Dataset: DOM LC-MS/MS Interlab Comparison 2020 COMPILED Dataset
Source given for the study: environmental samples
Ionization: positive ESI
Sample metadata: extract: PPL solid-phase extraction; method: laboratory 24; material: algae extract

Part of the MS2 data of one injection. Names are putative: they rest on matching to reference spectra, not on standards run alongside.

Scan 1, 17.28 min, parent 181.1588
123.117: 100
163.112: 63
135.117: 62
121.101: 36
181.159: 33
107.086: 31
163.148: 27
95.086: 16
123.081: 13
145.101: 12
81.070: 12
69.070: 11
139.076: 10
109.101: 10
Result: Composition C12H21O+; not identified further. This ion alone may not settle the call. (p = 0.96).
Peaks:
  69.070: C5H9+
  81.070: C6H9+
  95.086: C7H11+
  107.086: C8H11+
  109.101: C8H13+
  123.081: C8H11O+
  123.117: C9H15+
  135.117: C10H15+
  163.148: C12H19+
  181.159: C12H21O+ precursor

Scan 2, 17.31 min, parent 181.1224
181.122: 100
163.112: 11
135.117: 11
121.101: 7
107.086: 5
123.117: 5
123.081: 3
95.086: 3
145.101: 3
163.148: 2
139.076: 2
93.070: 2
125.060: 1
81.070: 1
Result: [M+H]+ of Dihydroactinidiolide (C11H16O2); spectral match. CC1(C)CCCC2(C)OC(=O)C=C12. Belongs to Benzofurans.
Peaks:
  81.070: C6H9+
  93.070: C7H9+
  95.086: C7H11+
  107.086: C8H11+
  123.081: C8H11O+
  125.060: C7H9O2+
  135.117: C10H15+
  139.076: C8H11O2+
  145.101: C11H13+
  163.112: C11H15O+
  181.122: C11H17O2+ precursor

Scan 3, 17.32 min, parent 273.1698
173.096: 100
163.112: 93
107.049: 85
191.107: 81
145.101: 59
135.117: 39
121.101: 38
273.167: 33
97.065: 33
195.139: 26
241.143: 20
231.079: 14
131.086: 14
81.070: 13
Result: Ion C14H25O5+, likely [M+H]+ of C14H24O5; structure open. (p = 0.98).
Peaks:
  81.070: C6H9+
  97.065: C6H9O+
  107.049: C7H7O+
  131.086: C10H11+
  135.117: C10H15+
  145.101: C11H13+
  163.112: C11H15O+
  173.096: C12H13O+
  191.107: C12H15O2+
  195.139: C12H19O2+
  241.143: C13H21O4+
  273.167: C14H25O5+ precursor
Possible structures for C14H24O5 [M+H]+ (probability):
  dimethyl (E)-4-hydroxydodec-2-enedioate, COC(=O)C=CC(O)CCCCCCCC(=O)OC, p=0.18
  something else, p=0.82

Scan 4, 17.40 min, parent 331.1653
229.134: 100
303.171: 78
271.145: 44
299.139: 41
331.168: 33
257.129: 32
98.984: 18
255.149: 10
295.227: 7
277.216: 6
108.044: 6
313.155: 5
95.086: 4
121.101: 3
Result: Ion C18H23N2O4+, likely [M+H]+ of C18H22N2O4; structure open. (p = 0.85).
Peaks:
  95.086: C7H11+
  108.044: C6H6NO+
  229.134: C14H17N2O+
  255.149: C16H19N2O+
  257.129: C15H17N2O2+
  271.145: C16H19N2O2+
  299.139: C17H19N2O3+
  303.171: C17H23N2O3+
  313.155: C18H21N2O3+
  331.168: C18H23N2O4+ precursor
Possible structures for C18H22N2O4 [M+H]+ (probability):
  CCC1=C(C)C(=O)NC1=Cc1[nH]c(C=O)c(CCC(=O)OC)c1C, p=0.30
  CCC1=C(C)C(=Cc2[nH]c(C=O)c(CCC(=O)OC)c2C)NC1=O, p=0.05
  something else, p=0.65

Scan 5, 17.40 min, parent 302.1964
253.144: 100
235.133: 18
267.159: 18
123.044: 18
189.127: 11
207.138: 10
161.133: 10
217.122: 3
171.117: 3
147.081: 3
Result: Composition C15H28NO5+; not identified further. (p = 1.00).
Peaks:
  123.044: C7H7O2+
  161.133: C12H17+
  189.127: C13H17O+
  207.138: C13H19O2+
  235.133: C14H19O3+
  253.144: C14H21O4+
  267.159: C15H23O4+

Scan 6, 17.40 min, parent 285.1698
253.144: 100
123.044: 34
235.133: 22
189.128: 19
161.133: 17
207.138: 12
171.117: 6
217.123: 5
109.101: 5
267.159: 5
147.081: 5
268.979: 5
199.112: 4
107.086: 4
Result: Ion C15H25O5+, likely [M+H]+ of C15H24O5; structure open. (p = 0.97).
Peaks:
  109.101: C8H13+
  123.044: C7H7O2+
  147.081: C10H11O+
  161.133: C12H17+
  171.117: C13H15+
  189.128: C13H17O+
  207.138: C13H19O2+
  217.123: C14H17O2+
  235.133: C14H19O3+
  253.144: C14H21O4+
  267.159: C15H23O4+

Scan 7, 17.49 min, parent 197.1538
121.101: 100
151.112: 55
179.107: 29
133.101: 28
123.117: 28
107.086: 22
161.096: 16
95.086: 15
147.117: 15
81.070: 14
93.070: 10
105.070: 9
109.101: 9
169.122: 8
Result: Composition C12H21O2+; not identified further. (p = 1.00).
Peaks:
  81.070: C6H9+
  93.070: C7H9+
  95.086: C7H11+
  105.070: C8H9+
  107.086: C8H11+
  109.101: C8H13+
  123.117: C9H15+
  133.101: C10H13+
  147.117: C11H15+
  151.112: C10H15O+
  169.122: C10H17O2+

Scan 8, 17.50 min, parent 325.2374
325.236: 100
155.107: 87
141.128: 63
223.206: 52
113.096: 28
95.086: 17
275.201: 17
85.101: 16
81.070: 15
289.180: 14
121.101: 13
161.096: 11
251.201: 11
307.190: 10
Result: Composition C19H33O4+; not identified further. (p = 0.99).
Peaks:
  81.070: C6H9+
  85.101: C6H13+
  95.086: C7H11+
  113.096: C7H13O+
  141.128: C9H17O+
  155.107: C9H15O2+
  161.096: C11H13O+
  223.206: C15H27O+
  251.201: C16H27O2+
  275.201: C18H27O2+
  325.236: C19H33O4+ precursor

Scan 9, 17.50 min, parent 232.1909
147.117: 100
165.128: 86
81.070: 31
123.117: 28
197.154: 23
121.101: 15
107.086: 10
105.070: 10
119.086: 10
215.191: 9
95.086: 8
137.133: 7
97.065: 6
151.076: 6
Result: Ion C12H26NO3+, likely [M+NH4]+ of C12H22O3; structure open. (p = 0.98).
Peaks:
  81.070: C6H9+
  95.086: C7H11+
  97.065: C6H9O+
  105.070: C8H9+
  107.086: C8H11+
  119.086: C9H11+
  123.117: C9H15+
  137.133: C10H17+
  147.117: C11H15+
  165.128: C11H17O+
  197.154: C12H21O2+

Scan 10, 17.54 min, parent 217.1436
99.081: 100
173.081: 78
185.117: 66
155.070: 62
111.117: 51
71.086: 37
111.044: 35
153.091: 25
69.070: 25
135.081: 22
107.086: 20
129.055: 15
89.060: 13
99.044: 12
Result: Ion C11H21O4+, likely [M+H]+ of C11H20O4; structure open. (p = 0.94).
Peaks:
  69.070: C5H9+
  71.086: C5H11+
  89.060: C4H9O2+
  99.044: C5H7O2+
  99.081: C6H11O+
  107.086: C8H11+
  111.044: C6H7O2+
  111.117: C8H15+
  129.055: C6H9O3+
  135.081: C9H11O+
  153.091: C9H13O2+
  155.070: C8H11O3+
  173.081: C8H13O4+
  185.117: C10H17O3+

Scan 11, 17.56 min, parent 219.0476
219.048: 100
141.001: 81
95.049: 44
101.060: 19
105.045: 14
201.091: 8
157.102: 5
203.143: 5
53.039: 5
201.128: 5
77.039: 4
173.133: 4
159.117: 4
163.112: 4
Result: Best structure, with high confidence: Diphenylsulfone, O=S(=O)(c1ccccc1)c1ccccc1 (C12H10O2S, [M+H]+). Likely class: Benzene and substituted derivatives. (p = 0.90).
Peaks:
  53.039: C4H5+
  77.039: C6H5+ phenyl
  95.049: C6H7O+
  141.001: C6H5O2S+ (piece *S(=O)(=O)c1ccccc1)
  219.048: C12H11O2S+ precursor
Possible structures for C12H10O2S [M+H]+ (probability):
  Diphenylsulfone, O=S(=O)(c1ccccc1)c1ccccc1, p=0.90
  something else, p=0.10

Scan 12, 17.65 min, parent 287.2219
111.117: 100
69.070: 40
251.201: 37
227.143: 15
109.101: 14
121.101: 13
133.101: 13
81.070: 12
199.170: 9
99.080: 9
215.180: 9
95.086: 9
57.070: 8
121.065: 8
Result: Ion C16H31O4+, likely [M+H]+ of C16H30O4; structure open. (p = 1.00).
Peaks:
  57.070: C4H9+
  69.070: C5H9+
  81.070: C6H9+
  95.086: C7H11+
  99.080: C6H11O+
  109.101: C8H13+
  111.117: C8H15+
  121.065: C8H9O+
  133.101: C10H13+
  199.170: C12H23O2+
  215.180: C16H23+
  251.201: C16H27O2+
Possible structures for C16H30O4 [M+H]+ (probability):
  2,2,4-Trimethyl-1,3-pentadienol diisobutyrate, CC(C)C(=O)OCC(C)(C)C(OC(=O)C(C)C)C(C)C, p=0.44
  something else, p=0.56

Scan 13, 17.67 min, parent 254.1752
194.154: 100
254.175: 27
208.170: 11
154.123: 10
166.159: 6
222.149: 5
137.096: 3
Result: Composition C14H24NO3+; not identified further. (p = 1.00).
Peaks:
  154.123: C9H16NO+
  166.159: C11H20N+
  194.154: C12H20NO+
  208.170: C13H22NO+
  222.149: C13H20NO2+
  254.175: C14H24NO3+ precursor

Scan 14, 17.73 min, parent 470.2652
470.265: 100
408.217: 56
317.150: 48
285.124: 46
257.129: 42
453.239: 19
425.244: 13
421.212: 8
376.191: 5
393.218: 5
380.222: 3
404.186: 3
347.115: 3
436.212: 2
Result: Composition C26H36N3O5+; not identified further. (p = 0.92).
Peaks:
  257.129: C15H17N2O2+
  285.124: C16H17N2O3+
  317.150: C17H21N2O4+
  376.191: C24H26NO3+
  380.222: C24H30NO3+
  393.218: C24H29N2O3+
  408.217: C25H30NO4+
  421.212: C25H29N2O4+
  425.244: C25H33N2O4+
  453.239: C26H33N2O5+
  470.265: C26H36N3O5+ precursor

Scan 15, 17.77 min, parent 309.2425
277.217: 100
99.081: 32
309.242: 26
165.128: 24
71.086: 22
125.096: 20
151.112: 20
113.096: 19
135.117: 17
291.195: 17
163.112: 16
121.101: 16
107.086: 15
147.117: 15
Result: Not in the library, but it fragments like FA 18:3;O offset by +14.0157 = +CH2. (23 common, 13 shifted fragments) So [M+H]+ of C19H32O3. The scaffold is a hypothesis.
Peaks:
  71.086: C5H11+
  99.081: C6H11O+
  107.086: C8H11+
  113.096: C7H13O+
  125.096: C8H13O+
  135.117: C10H15+
  147.117: C11H15+
  151.112: C10H15O+
  163.112: C11H15O+
  165.128: C11H17O+
  277.217: C18H29O2+
  309.242: C19H33O3+ precursor

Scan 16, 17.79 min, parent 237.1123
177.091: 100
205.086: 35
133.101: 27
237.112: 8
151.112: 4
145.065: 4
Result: Composition C13H17O4+; not identified further. Likely class: Benzene and substituted derivatives. (p = 0.99).
Peaks:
  133.101: C10H13+
  177.091: C11H13O2+
  205.086: C12H13O3+
  237.112: C13H17O4+ precursor

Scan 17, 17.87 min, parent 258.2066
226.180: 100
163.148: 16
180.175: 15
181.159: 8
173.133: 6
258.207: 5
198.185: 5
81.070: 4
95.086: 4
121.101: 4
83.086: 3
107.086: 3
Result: Composition C14H28NO3+; not identified further. Likely class: Fatty Acyls. (p = 1.00).
Peaks:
  81.070: C6H9+
  163.148: C12H19+
  173.133: C13H17+
  180.175: C12H22N+
  181.159: C12H21O+
  198.185: C12H24NO+
  226.180: C13H24NO2+
  258.207: C14H28NO3+ precursor

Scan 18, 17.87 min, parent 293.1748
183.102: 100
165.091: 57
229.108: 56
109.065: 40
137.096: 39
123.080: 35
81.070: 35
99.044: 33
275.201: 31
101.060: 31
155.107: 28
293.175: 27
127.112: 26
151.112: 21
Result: Composition C17H25O4+; not identified further. (p = 0.98).
Peaks:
  81.070: C6H9+
  99.044: C5H7O2+
  101.060: C5H9O2+
  109.065: C7H9O+
  123.080: C8H11O+
  127.112: C8H15O+
  137.096: C9H13O+
  151.112: C10H15O+
  155.107: C9H15O2+
  165.091: C10H13O2+
  183.102: C10H15O3+
  293.175: C17H25O4+ precursor

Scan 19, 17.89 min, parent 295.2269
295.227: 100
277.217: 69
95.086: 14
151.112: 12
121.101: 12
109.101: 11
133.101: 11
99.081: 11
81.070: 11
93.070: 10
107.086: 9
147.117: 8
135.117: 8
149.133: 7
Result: Composition C18H31O3+; not identified further. (p = 1.00).
Peaks:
  81.070: C6H9+
  93.070: C7H9+
  95.086: C7H11+
  99.081: C6H11O+
  107.086: C8H11+
  109.101: C8H13+
  133.101: C10H13+
  135.117: C10H15+
  147.117: C11H15+
  149.133: C11H17+
  151.112: C10H15O+
  277.217: C18H29O2+
  295.227: C18H31O3+ precursor

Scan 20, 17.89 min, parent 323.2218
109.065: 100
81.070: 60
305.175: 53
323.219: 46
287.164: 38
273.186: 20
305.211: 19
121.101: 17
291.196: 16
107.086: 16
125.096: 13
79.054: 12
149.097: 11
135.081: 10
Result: Composition C19H31O4+; not identified further. (p = 1.00).
Peaks:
  79.054: C6H7+
  81.070: C6H9+
  107.086: C8H11+
  109.065: C7H9O+
  125.096: C8H13O+
  135.081: C9H11O+
  149.097: C10H13O+
  273.186: C18H25O2+
  291.196: C18H27O3+
  305.211: C19H29O3+
  323.219: C19H31O4+ precursor

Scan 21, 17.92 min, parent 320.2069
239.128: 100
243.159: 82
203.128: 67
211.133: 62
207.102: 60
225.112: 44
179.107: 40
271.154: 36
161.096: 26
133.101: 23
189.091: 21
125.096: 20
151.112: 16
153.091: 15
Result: Composition C15H30NO6+; not identified further. (p = 1.00).
Peaks:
  125.096: C8H13O+
  133.101: C10H13+
  151.112: C10H15O+
  153.091: C9H13O2+
  161.096: C11H13O+
  189.091: C12H13O2+
  203.128: C10H19O4+
  207.102: C12H15O3+
  211.133: C12H19O3+
  225.112: C12H17O4+
  239.128: C13H19O4+
  243.159: C13H23O4+
  271.154: C14H23O5+

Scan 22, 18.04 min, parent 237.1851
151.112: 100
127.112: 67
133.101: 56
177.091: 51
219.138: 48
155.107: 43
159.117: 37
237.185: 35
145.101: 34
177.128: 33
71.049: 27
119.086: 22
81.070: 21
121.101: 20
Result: Composition C15H25O2+; not identified further. (p = 1.00).
Peaks:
  71.049: C4H7O+
  81.070: C6H9+
  119.086: C9H11+
  127.112: C8H15O+
  133.101: C10H13+
  151.112: C10H15O+
  155.107: C9H15O2+
  159.117: C12H15+
  177.128: C12H17O+
  237.185: C15H25O2+ precursor

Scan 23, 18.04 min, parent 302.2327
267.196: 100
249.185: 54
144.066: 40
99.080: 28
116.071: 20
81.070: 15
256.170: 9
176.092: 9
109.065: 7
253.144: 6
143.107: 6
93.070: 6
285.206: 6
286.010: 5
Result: Ion formula probably C16H32NO4+. (p = 0.86).
Peaks:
  81.070: C6H9+
  93.070: C7H9+
  99.080: C6H11O+
  109.065: C7H9O+
  143.107: C8H15O2+
  176.092: C7H14NO4+
  249.185: C16H25O2+
  267.196: C16H27O3+
  285.206: C16H29O4+

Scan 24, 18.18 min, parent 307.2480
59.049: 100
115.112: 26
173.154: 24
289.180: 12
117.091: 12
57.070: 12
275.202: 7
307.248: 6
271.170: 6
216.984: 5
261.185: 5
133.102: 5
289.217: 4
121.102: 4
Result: Ion C16H35O5+, likely [M+H]+ of C16H34O5; structure open. Likely class: Organooxygen compounds. (p = 0.94).
Peaks:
  57.070: C4H9+
  59.049: C3H7O+
  115.112: C7H15O+
  117.091: C6H13O2+
  133.102: C10H13+
  173.154: C10H21O2+
  307.248: C16H35O5+ precursor
Possible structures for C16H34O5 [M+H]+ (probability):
  CCCCOCC(C)OCC(C)OCC(C)OCC(C)O, p=0.30
  3-[3-[3-(3-butoxypropoxy)propoxy]propoxy]propan-1-ol, CCCCOCCCOCCCOCCCOCCCO, p=0.24
  2-[2-[2-(2-butoxypropoxy)propoxy]propoxy]propan-1-ol, CCCCOC(C)COC(C)COC(C)COC(C)CO, p=0.05
  something else, p=0.41

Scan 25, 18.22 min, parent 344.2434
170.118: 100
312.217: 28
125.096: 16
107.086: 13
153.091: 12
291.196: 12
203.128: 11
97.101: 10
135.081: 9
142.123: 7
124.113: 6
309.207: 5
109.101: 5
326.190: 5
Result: Composition C18H34NO5+; not identified further. (p = 0.99).
Peaks:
  97.101: C7H13+
  107.086: C8H11+
  109.101: C8H13+
  124.113: C8H14N+
  125.096: C8H13O+
  135.081: C9H11O+
  142.123: C8H16NO+
  153.091: C9H13O2+
  170.118: C9H16NO2+
  203.128: C10H19O4+
  291.196: C18H27O3+
  309.207: C18H29O4+
  312.217: C17H30NO4+

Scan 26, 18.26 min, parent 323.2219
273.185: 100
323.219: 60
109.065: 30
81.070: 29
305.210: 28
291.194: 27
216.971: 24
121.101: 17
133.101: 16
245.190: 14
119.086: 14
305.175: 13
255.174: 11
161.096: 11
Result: Unknown.

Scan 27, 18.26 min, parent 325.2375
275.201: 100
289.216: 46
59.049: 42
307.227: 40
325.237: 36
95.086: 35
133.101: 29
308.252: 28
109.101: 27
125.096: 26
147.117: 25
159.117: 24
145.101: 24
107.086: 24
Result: Composition C19H33O4+; not identified further. (p = 1.00).
Peaks:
  59.049: C3H7O+
  95.086: C7H11+
  107.086: C8H11+
  109.101: C8H13+
  125.096: C8H13O+
  133.101: C10H13+
  145.101: C11H13+
  147.117: C11H15+
  159.117: C12H15+
  275.201: C18H27O2+
  289.216: C19H29O2+
  307.227: C19H31O3+
  325.237: C19H33O4+ precursor

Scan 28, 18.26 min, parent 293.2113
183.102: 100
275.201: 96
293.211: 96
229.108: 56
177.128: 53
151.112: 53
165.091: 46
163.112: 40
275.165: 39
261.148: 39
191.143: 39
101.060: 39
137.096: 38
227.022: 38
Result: Composition C18H29O3+; not identified further. (p = 1.00).
Peaks:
  101.060: C5H9O2+
  137.096: C9H13O+
  151.112: C10H15O+
  163.112: C11H15O+
  165.091: C10H13O2+
  177.128: C12H17O+
  183.102: C10H15O3+
  191.143: C13H19O+
  275.201: C18H27O2+
  293.211: C18H29O3+ precursor

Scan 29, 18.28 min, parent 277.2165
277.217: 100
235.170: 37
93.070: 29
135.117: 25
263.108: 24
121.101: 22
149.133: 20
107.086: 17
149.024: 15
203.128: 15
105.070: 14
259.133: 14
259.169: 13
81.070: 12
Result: Composition C18H29O2+; not identified further. (p = 1.00).
Peaks:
  81.070: C6H9+
  93.070: C7H9+
  105.070: C8H9+
  107.086: C8H11+
  135.117: C10H15+
  149.133: C11H17+
  235.170: C15H23O2+
  277.217: C18H29O2+ precursor

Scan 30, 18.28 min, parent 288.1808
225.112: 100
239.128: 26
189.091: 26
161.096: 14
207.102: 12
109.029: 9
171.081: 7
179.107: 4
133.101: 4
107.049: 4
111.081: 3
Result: Composition C14H26NO5+; not identified further. (p = 1.00).
Peaks:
  107.049: C7H7O+
  109.029: C6H5O2+
  133.101: C10H13+
  161.096: C11H13O+
  171.081: C12H11O+
  179.107: C11H15O2+
  189.091: C12H13O2+
  207.102: C12H15O3+
  225.112: C12H17O4+
  239.128: C13H19O4+
